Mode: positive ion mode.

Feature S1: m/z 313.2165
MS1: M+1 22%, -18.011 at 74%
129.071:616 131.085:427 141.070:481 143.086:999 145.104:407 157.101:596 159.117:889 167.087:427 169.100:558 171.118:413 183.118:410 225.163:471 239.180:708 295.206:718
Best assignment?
The ion is C21H29O2+. It comes off at 356 s. CE 15.
Annotated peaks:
295.206 C21H27O+ loss of H2O
239.180 C18H23+ loss of C3H6O2
225.163 C17H21+ loss of C4H8O2
183.118 C14H15+ loss of C7H14O2
171.118 C13H15+ loss of C8H14O2
169.100 C13H13+ loss of C8H16O2
167.087 C13H11+ loss of C8H18O2
159.117 C12H15+ loss of C9H14O2
157.101 C12H13+ loss of C9H16O2
143.086 C11H11+ loss of C10H18O2
141.070 C11H9+ loss of C10H20O2
131.085 C10H11+ loss of C11H18O2
129.071 C10H9+ loss of C11H20O2

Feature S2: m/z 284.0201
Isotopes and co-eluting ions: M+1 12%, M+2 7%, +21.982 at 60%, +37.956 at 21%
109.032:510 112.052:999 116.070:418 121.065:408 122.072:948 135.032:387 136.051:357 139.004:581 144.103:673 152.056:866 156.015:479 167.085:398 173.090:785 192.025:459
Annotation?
Likely formula C9H11NO6S ([M+Na]+, ion C9H11NNaO6S+). Likely class: Carboxylic acids and derivatives. This ion alone may not settle the call. It comes off at 70 s. CE 15.
Annotated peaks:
121.065 C8H9O+ loss of CH2NNaO5S
116.070 C5H10NO2+ loss of C4HNaO4S
109.032 C3H9O2S+ loss of C6H2NNaO4

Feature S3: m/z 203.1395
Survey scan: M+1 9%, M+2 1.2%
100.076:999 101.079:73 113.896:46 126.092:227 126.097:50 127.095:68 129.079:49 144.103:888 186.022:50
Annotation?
The ion is C9H19N2O3+. It comes off at 47 s. CE 15.
Annotated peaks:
144.103 C7H14NO2+ loss of C2H5NO
126.092 C7H12NO+ loss of C2H7NO2
100.076 C5H10NO+ loss of C4H9NO2

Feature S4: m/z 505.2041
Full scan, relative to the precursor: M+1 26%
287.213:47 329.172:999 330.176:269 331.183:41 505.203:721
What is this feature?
Likely formula C24H34O10 ([M+Na]+, ion C24H34NaO10+). It comes off at 405 s. CE 15.
Annotated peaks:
505.203 C24H34NaO10+ precursor
329.172 C18H26NaO4+ loss of C6H8O6

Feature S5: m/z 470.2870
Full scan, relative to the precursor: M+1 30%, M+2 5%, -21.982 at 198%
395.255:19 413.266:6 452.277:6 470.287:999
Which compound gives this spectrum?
Likely formula C26H41NO5 ([M+Na]+, ion C26H41NNaO5+). Likely class: Steroids and steroid derivatives. It comes off at 434 s. CE 15.
Possible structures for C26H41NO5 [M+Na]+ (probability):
CC(CCC(=O)NCC(=O)O)C1CCC2C3CCC4CC(=O)CCC4(C)C3CC(O)C12C (in silico) 14%
something else 86%
Annotated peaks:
470.287 C26H41NNaO5+ precursor
452.277 C26H39NNaO4+ loss of H2O
395.255 C24H36NaO3+ loss of C2H5NO2

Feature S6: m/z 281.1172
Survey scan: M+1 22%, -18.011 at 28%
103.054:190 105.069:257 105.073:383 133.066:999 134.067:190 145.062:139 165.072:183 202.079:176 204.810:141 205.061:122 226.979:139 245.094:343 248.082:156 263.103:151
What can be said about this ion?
The ion is C18H17O3+. It comes off at 316 s. CE 15.
Possible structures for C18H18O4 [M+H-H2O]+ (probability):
Enterolactone, O=C1OCC(Cc2cccc(O)c2)C1Cc1cccc(O)c1 10%
something else 90%
Annotated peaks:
245.094 C18H13O+ loss of 2 H2O
133.066 C9H9O+ loss of C9H8O2
105.069 C8H9+ loss of C10H8O3
103.054 C8H7+ loss of C10H10O3

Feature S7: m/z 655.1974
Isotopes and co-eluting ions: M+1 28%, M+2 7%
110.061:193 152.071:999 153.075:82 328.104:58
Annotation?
The ion is C28H35N2O16+. Likely class: Organooxygen compounds. It comes off at 100 s. CE 15.
Possible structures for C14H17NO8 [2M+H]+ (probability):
Acetaminophen glucuronide, CC(=O)Nc1ccc(OC2OC(C(=O)O)C(O)C(O)C2O)cc1 30%
something else 70%
Annotated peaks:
328.104 C14H18NO8+
152.071 C8H10NO2+
110.061 C6H8NO+

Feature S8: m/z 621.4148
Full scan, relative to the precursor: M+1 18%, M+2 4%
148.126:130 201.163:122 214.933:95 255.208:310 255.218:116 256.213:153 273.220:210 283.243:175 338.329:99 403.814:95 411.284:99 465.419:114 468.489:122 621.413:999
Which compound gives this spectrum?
No confident match or formula. It comes off at 468 s. CE 15.

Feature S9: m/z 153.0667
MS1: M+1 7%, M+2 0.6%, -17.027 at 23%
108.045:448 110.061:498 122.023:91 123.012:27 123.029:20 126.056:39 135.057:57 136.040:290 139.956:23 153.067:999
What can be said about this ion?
C7H8N2O2, seen as [M+H]+; assigned to N1-Methyl-2-pyridone-5-carboxamide, Cn1cc(C(N)=O)ccc1=O. Likely class: Pyridines and derivatives. It comes off at 84 s. CE 15.
Possible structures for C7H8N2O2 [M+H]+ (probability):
N1-Methyl-2-pyridone-5-carboxamide, Cn1cc(C(N)=O)ccc1=O 90%
something else 10%
Annotated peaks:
153.067 C7H9N2O2+ precursor
136.040 C7H6NO2+ loss of NH3
135.057 C7H7N2O+ loss of H2O
126.056 C6H8NO2+ loss of HCN
122.023 C6H4NO2+ loss of CH5N
110.061 C6H8NO+ loss of HNCO
108.045 C6H6NO+ loss of CH3NO

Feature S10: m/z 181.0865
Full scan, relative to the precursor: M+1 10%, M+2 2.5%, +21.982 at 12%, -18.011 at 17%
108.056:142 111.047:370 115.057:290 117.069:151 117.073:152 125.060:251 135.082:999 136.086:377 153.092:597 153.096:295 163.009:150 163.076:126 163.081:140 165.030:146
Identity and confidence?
The ion is C10H13O3+. It comes off at 207 s. CE 15.
Annotated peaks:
163.076 C10H11O2+ loss of H2O
153.092 C9H13O2+ loss of CO
135.082 C9H11O+ loss of CH2O2
125.060 C7H9O2+ loss of C3H4O
117.069 C9H9+ loss of CH2O2 + H2O

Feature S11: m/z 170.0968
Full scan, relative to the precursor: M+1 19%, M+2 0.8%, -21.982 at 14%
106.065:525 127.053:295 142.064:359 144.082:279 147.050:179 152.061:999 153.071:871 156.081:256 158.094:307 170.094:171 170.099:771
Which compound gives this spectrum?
The ion is C12H12N+. It comes off at 629 s. CE 15.
Annotated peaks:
170.099 C12H12N+ precursor
156.081 C11H10N+ loss of CH2
153.071 C12H9+ loss of NH3
144.082 C10H10N+ loss of C2H2
142.064 C10H8N+ loss of C2H4
106.065 C7H8N+ loss of C5H4

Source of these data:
Instrument: Waters SYNAPT G2-S
